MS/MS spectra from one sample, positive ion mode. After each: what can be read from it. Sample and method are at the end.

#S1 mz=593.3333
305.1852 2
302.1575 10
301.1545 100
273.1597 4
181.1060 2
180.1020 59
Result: Ion formula C33H45N4O6+; adduct and structure open. Class: Tetrapyrroles and derivatives. (p = 1.00). RT = 6.5 min.
Annotated peaks: m/z 301.1545 C17H21N2O3+; m/z 273.1597 C16H21N2O2+; m/z 180.1020 C10H14NO2+

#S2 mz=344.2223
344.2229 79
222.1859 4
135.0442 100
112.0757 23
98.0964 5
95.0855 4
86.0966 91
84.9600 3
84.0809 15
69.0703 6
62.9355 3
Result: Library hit: Piperolein B; C21H29NO3; [M+H]+; O=C(CCCCCCC=Cc1ccc2c(c1)OCO2)N1CCCCC1. (Organoheterocyclic compounds > Benzodioxoles). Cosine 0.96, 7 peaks. RT = 6.6 min.
Annotated peaks: m/z 344.2229 C21H30NO3+ precursor; m/z 222.1859 C14H24NO+ from *C=CCCCCCCC(=O)N1CCCCC1; m/z 135.0442 C8H7O2+; m/z 112.0757 C6H10NO+ from *C(=O)N1CCCCC1; m/z 98.0964 C6H12N+; m/z 86.0966 C5H12N+ from *N1CCCCC1; m/z 84.0809 C5H10N+ tetrahydropyridinium (piperidine type); m/z 69.0703 C5H9+

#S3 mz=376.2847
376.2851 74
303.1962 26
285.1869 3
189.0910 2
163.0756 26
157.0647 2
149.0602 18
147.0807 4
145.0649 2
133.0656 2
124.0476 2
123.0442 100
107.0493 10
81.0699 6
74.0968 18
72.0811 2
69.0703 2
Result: Ion C23H38NO3+, likely [M+H]+ of C23H37NO3; structure open. Class: Phenols. (p = 0.92). RT = 6.4 min.
Chance of each structure for C23H37NO3 [M+H]+: 0.14 CC(C)CNC(=O)C=CCCCCCCCCCCc1ccc(O)c(O)c1 (in silico); 0.86 something else
Annotated peaks: m/z 376.2851 C23H38NO3+ precursor; m/z 303.1962 C19H27O3+ (C4H11N lost); m/z 163.0756 C10H11O2+; m/z 149.0602 C9H9O2+; m/z 123.0442 C7H7O2+; m/z 107.0493 C7H7O+; m/z 81.0699 C6H9+; m/z 74.0968 C4H12N+

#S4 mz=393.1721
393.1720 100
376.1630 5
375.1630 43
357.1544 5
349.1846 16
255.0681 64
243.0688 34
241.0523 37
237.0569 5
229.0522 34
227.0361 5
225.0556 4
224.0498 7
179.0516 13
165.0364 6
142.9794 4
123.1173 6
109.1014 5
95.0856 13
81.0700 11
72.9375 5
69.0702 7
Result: Ion formula C22H22FN4O2+; adduct and structure open. (p = 1.00). RT = 6.4 min.
Annotated peaks: m/z 393.1720 C22H22FN4O2+ precursor; m/z 375.1630 C22H20FN4O+ (H2O lost); m/z 349.1846 C21H22FN4+ (CO2 lost); m/z 255.0681 C13H8FN4O+ (C9H14O lost); m/z 243.0688 C12H8FN4O+ (C10H14O lost); m/z 241.0523 C12H6FN4O+ (C10H16O lost); m/z 237.0569 C13H6FN4+ (C9H16O2 lost); m/z 123.1173 C9H15+; m/z 109.1014 C8H13+; m/z 95.0856 C7H11+; m/z 81.0700 C6H9+; m/z 69.0702 C5H9+

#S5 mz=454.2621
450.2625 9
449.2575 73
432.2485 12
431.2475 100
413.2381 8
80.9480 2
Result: Unassigned. RT = 6.9 min

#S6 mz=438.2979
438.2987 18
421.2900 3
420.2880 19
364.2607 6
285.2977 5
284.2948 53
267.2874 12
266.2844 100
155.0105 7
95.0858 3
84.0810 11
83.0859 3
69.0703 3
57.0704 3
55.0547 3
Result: [M+H]+ of LPE O-16:1, C21H44NO6P; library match, given at the level the spectrum supports. Belongs to ether lysophosphatidylethanolamine. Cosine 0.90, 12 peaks. RT = 6.4 min.
Annotated peaks: m/z 438.2987 C21H45NO6P+ precursor; m/z 420.2880 C21H43NO5P+ (H2O lost); m/z 364.2607 C18H39NO4P+ (C3H6O2 lost); m/z 284.2948 C18H38NO+ (C3H7O5P lost); m/z 266.2844 C18H36N+ (C3H9O6P lost); m/z 155.0105 C3H8O5P+; m/z 95.0858 C7H11+; m/z 84.0810 C5H10N+; m/z 83.0859 C6H11+

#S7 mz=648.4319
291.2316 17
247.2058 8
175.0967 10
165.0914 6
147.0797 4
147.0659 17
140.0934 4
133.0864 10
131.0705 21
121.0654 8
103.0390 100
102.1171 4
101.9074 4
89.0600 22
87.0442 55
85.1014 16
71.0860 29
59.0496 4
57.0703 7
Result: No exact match. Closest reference: Nonoxynol-9, CCCCCCCCCc1ccc(OCCOCCOCCOCCOCCOCCOCCOCCOCCO)cc1 ([M+NH4]+ 634.4525), shifted by +13.9793 (+O -H2). 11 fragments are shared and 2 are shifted. Ion C33H62NO11+, neutral C33H58O11. The link is tentative. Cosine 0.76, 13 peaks. RT = 6.9 min.
Annotated peaks: m/z 291.2316 C19H31O2+; m/z 247.2058 C17H27O+; m/z 175.0967 C8H15O4+; m/z 165.0914 C10H13O2+; m/z 147.0797 C10H11O+; m/z 147.0659 C6H11O4+; m/z 133.0864 C6H13O3+; m/z 131.0705 C6H11O3+; m/z 121.0654 C8H9O+; m/z 103.0390 C4H7O3+; m/z 89.0600 C4H9O2+; m/z 87.0442 C4H7O2+; m/z 85.1014 C6H13+; m/z 71.0860 C5H11+; m/z 57.0703 C4H9+

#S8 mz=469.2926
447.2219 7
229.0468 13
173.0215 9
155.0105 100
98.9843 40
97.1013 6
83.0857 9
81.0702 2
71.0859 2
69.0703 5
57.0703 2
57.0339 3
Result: Lipid LPG O-16:1 (C22H45O8P, [M+H]+); chains and positions are not fixed. (p = 0.92). RT = 6.8 min.
Annotated peaks: m/z 229.0468 C6H14O7P+; m/z 173.0215 C3H10O6P+; m/z 155.0105 C3H8O5P+; m/z 98.9843 H4O4P+; m/z 97.1013 C7H13+; m/z 83.0857 C6H11+; m/z 69.0703 C5H9+

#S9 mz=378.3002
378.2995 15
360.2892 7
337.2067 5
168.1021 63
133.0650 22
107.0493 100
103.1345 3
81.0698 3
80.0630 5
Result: Ion formula C23H40NO3+; adduct and structure open. Class: Benzene and substituted derivatives. (p = 1.00). RT = 6.6 min.
Annotated peaks: m/z 378.2995 C23H40NO3+ precursor; m/z 360.2892 C23H38NO2+ (H2O lost); m/z 168.1021 C9H14NO2+; m/z 133.0650 C9H9O+; m/z 107.0493 C7H7O+

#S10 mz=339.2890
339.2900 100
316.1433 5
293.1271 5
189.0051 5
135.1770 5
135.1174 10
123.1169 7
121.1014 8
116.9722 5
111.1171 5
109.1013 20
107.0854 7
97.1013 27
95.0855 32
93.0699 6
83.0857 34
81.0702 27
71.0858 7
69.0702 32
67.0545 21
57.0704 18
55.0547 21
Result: Ion formula C21H39O3+; adduct and structure open. Class: Glycerolipids. (p = 1.00). RT = 6.8 min.
Annotated peaks: m/z 339.2900 C21H39O3+ precursor; m/z 135.1174 C10H15+; m/z 123.1169 C9H15+; m/z 121.1014 C9H13+; m/z 111.1171 C8H15+; m/z 109.1013 C8H13+; m/z 107.0854 C8H11+; m/z 97.1013 C7H13+; m/z 95.0855 C7H11+; m/z 93.0699 C7H9+; m/z 83.0857 C6H11+; m/z 81.0702 C6H9+; m/z 71.0858 C5H11+; m/z 69.0702 C5H9+; m/z 67.0545 C5H7+; m/z 57.0704 C4H9+; m/z 55.0547 C4H7+

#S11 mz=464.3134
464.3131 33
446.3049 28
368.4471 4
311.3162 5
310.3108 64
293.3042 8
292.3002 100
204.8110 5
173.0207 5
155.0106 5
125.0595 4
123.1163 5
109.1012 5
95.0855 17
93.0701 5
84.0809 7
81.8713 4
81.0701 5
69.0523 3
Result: Tentative: LPE O-18:2 (C23H46NO6P, [M+H]+). (ether lysophosphatidylethanolamine). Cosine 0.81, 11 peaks. RT = 6.6 min.
Annotated peaks: m/z 464.3131 C23H47NO6P+ precursor; m/z 310.3108 C20H40NO+ (C3H7O5P lost); m/z 292.3002 C20H38N+ (C3H9O6P lost); m/z 173.0207 C3H10O6P+; m/z 155.0106 C3H8O5P+; m/z 123.1163 C9H15+; m/z 109.1012 C8H13+; m/z 95.0855 C7H11+; m/z 93.0701 C7H9+; m/z 84.0809 C5H10N+; m/z 81.0701 C6H9+

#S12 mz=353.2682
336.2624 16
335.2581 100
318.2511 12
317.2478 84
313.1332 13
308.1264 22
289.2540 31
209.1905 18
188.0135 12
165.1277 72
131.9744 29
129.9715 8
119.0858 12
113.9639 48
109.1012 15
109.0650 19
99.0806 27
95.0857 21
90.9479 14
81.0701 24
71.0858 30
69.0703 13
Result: Ion C21H37O4+, likely [M+H]+ of C21H36O4; structure open. (p = 0.88). RT = 6.8 min.
Annotated peaks: m/z 335.2581 C21H35O3+ (H2O lost); m/z 317.2478 C21H33O2+ (2 H2O lost); m/z 289.2540 C20H33O+ (CH2O2 + H2O lost); m/z 209.1905 C14H25O+ (C7H12O3 lost); m/z 165.1277 C11H17O+ (C10H20O3 lost); m/z 119.0858 C9H11+; m/z 109.1012 C8H13+; m/z 109.0650 C7H9O+; m/z 99.0806 C6H11O+; m/z 95.0857 C7H11+; m/z 81.0701 C6H9+; m/z 71.0858 C5H11+; m/z 69.0703 C5H9+

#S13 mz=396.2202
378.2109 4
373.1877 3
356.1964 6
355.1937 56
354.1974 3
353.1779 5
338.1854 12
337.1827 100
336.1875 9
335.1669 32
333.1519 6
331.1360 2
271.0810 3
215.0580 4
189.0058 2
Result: Unknown. RT = 7.0 min

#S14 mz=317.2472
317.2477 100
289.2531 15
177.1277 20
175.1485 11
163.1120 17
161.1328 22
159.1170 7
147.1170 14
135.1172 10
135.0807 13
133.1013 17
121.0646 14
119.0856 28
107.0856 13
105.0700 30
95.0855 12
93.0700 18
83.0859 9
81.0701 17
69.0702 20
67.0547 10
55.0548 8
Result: Ion formula C21H33O2+; adduct and structure open. (p = 0.99) May be an in-source fragment of S12. RT = 6.8 min.
Annotated peaks: m/z 317.2477 C21H33O2+ precursor; m/z 289.2531 C20H33O+ (CO lost); m/z 177.1277 C12H17O+ (C9H16O lost); m/z 175.1485 C13H19+ (C8H14O2 lost); m/z 163.1120 C11H15O+ (C10H18O lost); m/z 161.1328 C12H17+ (C9H16O2 lost); m/z 159.1170 C12H15+ (C9H18O2 lost); m/z 147.1170 C11H15+ (C10H18O2 lost); m/z 135.1172 C10H15+ (C11H18O2 lost); m/z 135.0807 C9H11O+ (C12H22O lost); m/z 133.1013 C10H13+ (C11H20O2 lost); m/z 121.0646 C8H9O+ (C13H24O lost); m/z 119.0856 C9H11+ (C12H22O2 lost); m/z 107.0856 C8H11+; m/z 105.0700 C8H9+; m/z 95.0855 C7H11+; m/z 93.0700 C7H9+; m/z 83.0859 C6H11+; m/z 81.0701 C6H9+; m/z 69.0702 C5H9+; m/z 67.0547 C5H7+; m/z 55.0548 C4H7+

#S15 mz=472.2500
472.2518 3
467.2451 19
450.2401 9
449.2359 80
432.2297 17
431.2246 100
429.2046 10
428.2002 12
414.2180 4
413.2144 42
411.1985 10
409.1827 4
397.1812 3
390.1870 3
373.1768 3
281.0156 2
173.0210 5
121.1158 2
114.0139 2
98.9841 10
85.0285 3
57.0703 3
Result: No confident match or formula. RT = 6.7 min

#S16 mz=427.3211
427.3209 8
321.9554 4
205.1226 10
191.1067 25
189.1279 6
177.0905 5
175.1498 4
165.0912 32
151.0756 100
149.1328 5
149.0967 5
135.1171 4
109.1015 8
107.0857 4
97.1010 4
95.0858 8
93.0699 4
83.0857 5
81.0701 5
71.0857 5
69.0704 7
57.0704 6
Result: Ion formula C28H43O3+; adduct and structure open. Class: Prenol lipids. (p = 1.00). RT = 6.6 min.
Chance of each structure for C28H42O3 [M+H]+: 0.12 13'-Hydroxy-gamma-tocotrienol, CC(=CCCC(C)=CCCC(C)=CCCC1(C)CCc2cc(O)c(C)c(C)c2O1)CO; 0.03 CC(=CCCC1(C)CCc2cc(O)c(C)c(C)c2O1)CCC=C(C)CCC(=O)C(C)C (in silico); 0.85 something else
Annotated peaks: m/z 427.3209 C28H43O3+ precursor; m/z 205.1226 C13H17O2+; m/z 191.1067 C12H15O2+; m/z 189.1279 C13H17O+; m/z 177.0905 C11H13O2+; m/z 165.0912 C10H13O2+; m/z 151.0756 C9H11O2+; m/z 149.1328 C11H17+; m/z 149.0967 C10H13O+; m/z 135.1171 C10H15+; m/z 109.1015 C8H13+; m/z 107.0857 C8H11+; m/z 97.1010 C7H13+; m/z 95.0858 C7H11+; m/z 83.0857 C6H11+; m/z 81.0701 C6H9+; m/z 71.0857 C5H11+; m/z 69.0704 C5H9+; m/z 57.0704 C4H9+

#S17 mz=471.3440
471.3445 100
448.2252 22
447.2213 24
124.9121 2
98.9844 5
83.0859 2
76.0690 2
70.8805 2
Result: Unassigned. RT = 6.9 min

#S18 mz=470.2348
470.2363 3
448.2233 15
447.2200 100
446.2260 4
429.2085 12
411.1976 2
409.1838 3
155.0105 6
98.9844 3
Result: Unknown. RT = 6.9 min

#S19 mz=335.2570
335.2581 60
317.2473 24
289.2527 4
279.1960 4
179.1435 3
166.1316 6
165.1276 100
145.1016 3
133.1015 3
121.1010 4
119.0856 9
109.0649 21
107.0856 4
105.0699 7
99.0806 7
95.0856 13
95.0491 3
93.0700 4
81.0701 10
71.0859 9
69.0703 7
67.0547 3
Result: Ion formula C21H35O3+; adduct and structure open. (p = 0.99). RT = 6.7 min.
Annotated peaks: m/z 335.2581 C21H35O3+ precursor; m/z 317.2473 C21H33O2+ (H2O lost); m/z 289.2527 C20H33O+ (CH2O2 lost); m/z 279.1960 C17H27O3+ (C4H8 lost); m/z 165.1276 C11H17O+ (C10H18O2 lost); m/z 119.0856 C9H11+; m/z 109.0649 C7H9O+; m/z 105.0699 C8H9+; m/z 99.0806 C6H11O+; m/z 95.0856 C7H11+; m/z 81.0701 C6H9+; m/z 71.0859 C5H11+; m/z 69.0703 C5H9+

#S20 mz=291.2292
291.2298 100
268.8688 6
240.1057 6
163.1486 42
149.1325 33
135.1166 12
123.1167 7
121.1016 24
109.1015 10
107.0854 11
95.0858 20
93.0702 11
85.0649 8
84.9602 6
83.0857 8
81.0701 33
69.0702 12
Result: Ion formula C17H32NaO2+; adduct and structure open. Another ion of the same compound would help confirm this. (p = 0.91). RT = 6.7 min.
Annotated peaks: m/z 291.2298 C17H32NaO2+ precursor; m/z 163.1486 C12H19+ (C5H13NaO2 lost); m/z 149.1325 C11H17+ (C6H15NaO2 lost); m/z 135.1166 C10H15+ (C7H17NaO2 lost); m/z 123.1167 C9H15+ (C8H17NaO2 lost); m/z 121.1016 C9H13+ (C8H19NaO2 lost); m/z 109.1015 C8H13+ (C9H19NaO2 lost); m/z 107.0854 C8H11+ (C9H21NaO2 lost); m/z 95.0858 C7H11+ (C10H21NaO2 lost); m/z 93.0702 C7H9+ (C10H23NaO2 lost); m/z 85.0649 C5H9O+; m/z 83.0857 C6H11+; m/z 81.0701 C6H9+; m/z 69.0702 C5H9+

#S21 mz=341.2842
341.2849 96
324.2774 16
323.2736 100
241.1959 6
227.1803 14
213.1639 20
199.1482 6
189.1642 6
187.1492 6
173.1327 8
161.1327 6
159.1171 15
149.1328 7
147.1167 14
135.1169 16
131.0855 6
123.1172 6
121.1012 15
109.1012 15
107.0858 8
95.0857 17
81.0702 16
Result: Ion formula C24H37O+; adduct and structure open. Class: Steroids and steroid derivatives. (p = 1.00). RT = 6.5 min.
Chance of each structure: 0.04 CC(CCC=O)C1CCC2C3CCC4CC(O)CCC4(C)C3=CCC12C as [M+H-H2O]+; 0.03 CC(=O)CCCC1CCC2C3CC=C4CC(O)CCC4(C)C3CCC12C as [M+H-H2O]+; 0.03 Lithocholic acid, CC(CCC(=O)O)C1CCC2C3CCC4CC(O)CCC4(C)C3CCC12C as [M+H-2H2O]+; 0.90 something else
Annotated peaks: m/z 341.2849 C24H37O+ precursor; m/z 323.2736 C24H35+ (H2O lost); m/z 241.1959 C18H25+ (C6H12O lost); m/z 227.1803 C17H23+ (C7H14O lost); m/z 213.1639 C16H21+ (C8H16O lost); m/z 199.1482 C15H19+ (C9H18O lost); m/z 189.1642 C14H21+ (C10H16O lost); m/z 187.1492 C14H19+ (C10H18O lost); m/z 173.1327 C13H17+ (C11H20O lost); m/z 161.1327 C12H17+ (C12H20O lost); m/z 159.1171 C12H15+ (C12H22O lost); m/z 149.1328 C11H17+ (C13H20O lost); m/z 147.1167 C11H15+ (C13H22O lost); m/z 135.1169 C10H15+; m/z 131.0855 C10H11+; m/z 123.1172 C9H15+; m/z 121.1012 C9H13+; m/z 109.1012 C8H13+; m/z 107.0858 C8H11+; m/z 95.0857 C7H11+; m/z 81.0702 C6H9+

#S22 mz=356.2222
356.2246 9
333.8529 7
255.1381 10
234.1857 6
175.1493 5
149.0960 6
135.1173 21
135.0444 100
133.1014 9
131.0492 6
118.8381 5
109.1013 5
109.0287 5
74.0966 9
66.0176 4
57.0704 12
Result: Ion formula C22H30NO3+; adduct and structure open. Class: Benzodioxoles. (p = 1.00). RT = 6.7 min.
Annotated peaks: m/z 356.2246 C22H30NO3+ precursor; m/z 255.1381 C17H19O2+ (C5H11NO lost); m/z 234.1857 C15H24NO+ (C7H6O2 lost); m/z 175.1493 C13H19+ (C9H11NO3 lost); m/z 149.0960 C10H13O+; m/z 135.1173 C10H15+; m/z 135.0444 C8H7O2+; m/z 133.1014 C10H13+; m/z 131.0492 C9H7O+; m/z 109.1013 C8H13+; m/z 109.0287 C6H5O2+; m/z 74.0966 C4H12N+; m/z 57.0704 C4H9+

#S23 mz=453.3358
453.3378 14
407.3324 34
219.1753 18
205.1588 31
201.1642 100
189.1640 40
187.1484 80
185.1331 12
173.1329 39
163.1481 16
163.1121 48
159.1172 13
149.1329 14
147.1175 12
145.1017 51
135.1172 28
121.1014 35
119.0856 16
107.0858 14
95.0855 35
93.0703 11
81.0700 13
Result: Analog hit: a known compound | CC(=CCCC(C)C1CCC2(C)C3=CCC4C(C)(C)C(=O)CCC4(C)C3CCC12C)C(=O)O | [M+H-H2O]+ | delta +15.9949 | +O. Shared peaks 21, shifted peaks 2. Ion formula C30H45O3+. Likely change: an extra oxygen (hydroxylated or oxidized form). The scaffold is a hypothesis. RT = 6.4 min.
Annotated peaks: m/z 453.3378 C30H45O3+ precursor; m/z 219.1753 C15H23O+; m/z 205.1588 C14H21O+; m/z 201.1642 C15H21+; m/z 189.1640 C14H21+; m/z 187.1484 C14H19+; m/z 185.1331 C14H17+; m/z 173.1329 C13H17+; m/z 163.1481 C12H19+; m/z 163.1121 C11H15O+; m/z 159.1172 C12H15+; m/z 149.1329 C11H17+; m/z 147.1175 C11H15+; m/z 145.1017 C11H13+; m/z 135.1172 C10H15+; m/z 121.1014 C9H13+; m/z 119.0856 C9H11+; m/z 107.0858 C8H11+; m/z 95.0855 C7H11+; m/z 93.0703 C7H9+; m/z 81.0700 C6H9+

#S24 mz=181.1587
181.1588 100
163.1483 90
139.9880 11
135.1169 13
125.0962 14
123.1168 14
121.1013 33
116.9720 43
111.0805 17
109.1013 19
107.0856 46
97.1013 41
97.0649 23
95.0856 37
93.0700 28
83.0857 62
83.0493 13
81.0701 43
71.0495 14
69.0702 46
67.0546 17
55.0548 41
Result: Ion formula C12H21O+; adduct and structure open. (p = 1.00). RT = 7.0 min.
Annotated peaks: m/z 181.1588 C12H21O+ precursor; m/z 163.1483 C12H19+ (H2O lost); m/z 135.1169 C10H15+ (C2H6O lost); m/z 125.0962 C8H13O+ (C4H8 lost); m/z 123.1168 C9H15+ (C3H6O lost); m/z 121.1013 C9H13+ (C3H8O lost); m/z 111.0805 C7H11O+ (C5H10 lost); m/z 109.1013 C8H13+ (C4H8O lost); m/z 107.0856 C8H11+ (C4H10O lost); m/z 97.1013 C7H13+ (C5H8O lost); m/z 97.0649 C6H9O+ (C6H12 lost); m/z 95.0856 C7H11+ (C5H10O lost); m/z 93.0700 C7H9+ (C5H12O lost); m/z 83.0857 C6H11+ (C6H10O lost); m/z 83.0493 C5H7O+ (C7H14 lost); m/z 81.0701 C6H9+ (C6H12O lost); m/z 71.0495 C4H7O+ (C8H14 lost); m/z 69.0702 C5H9+ (C7H12O lost); m/z 67.0546 C5H7+ (C7H14O lost); m/z 55.0548 C4H7+ (C8H14O lost)

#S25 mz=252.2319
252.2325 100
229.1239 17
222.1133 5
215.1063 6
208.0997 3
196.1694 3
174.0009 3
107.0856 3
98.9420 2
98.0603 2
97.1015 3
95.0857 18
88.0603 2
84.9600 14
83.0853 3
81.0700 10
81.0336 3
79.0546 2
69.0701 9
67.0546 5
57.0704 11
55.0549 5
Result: Ion formula C16H30NO+; adduct and structure open. (p = 0.93). RT = 6.9 min.
Annotated peaks: m/z 252.2325 C16H30NO+ precursor; m/z 196.1694 C12H22NO+ (C4H8 lost); m/z 107.0856 C8H11+ (C8H19NO lost); m/z 98.0603 C5H8NO+ (C11H22 lost); m/z 97.1015 C7H13+ (C9H17NO lost); m/z 95.0857 C7H11+ (C9H19NO lost); m/z 83.0853 C6H11+ (C10H19NO lost); m/z 81.0700 C6H9+ (C10H21NO lost); m/z 81.0336 C5H5O+ (C11H25N lost); m/z 79.0546 C6H7+ (C10H23NO lost); m/z 69.0701 C5H9+ (C11H21NO lost); m/z 67.0546 C5H7+ (C11H23NO lost); m/z 57.0704 C4H9+ (C12H21NO lost); m/z 55.0549 C4H7+ (C12H23NO lost)

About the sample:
Organism or sample type: Homo sapiens
Instrument: Q Exactive
Sample: method: C18 RP-UHPLC Q Exactive positive; material: feces
Title: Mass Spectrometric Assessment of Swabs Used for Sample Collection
Keywords: Swab, metabolomics, GNPS, feces
MassIVE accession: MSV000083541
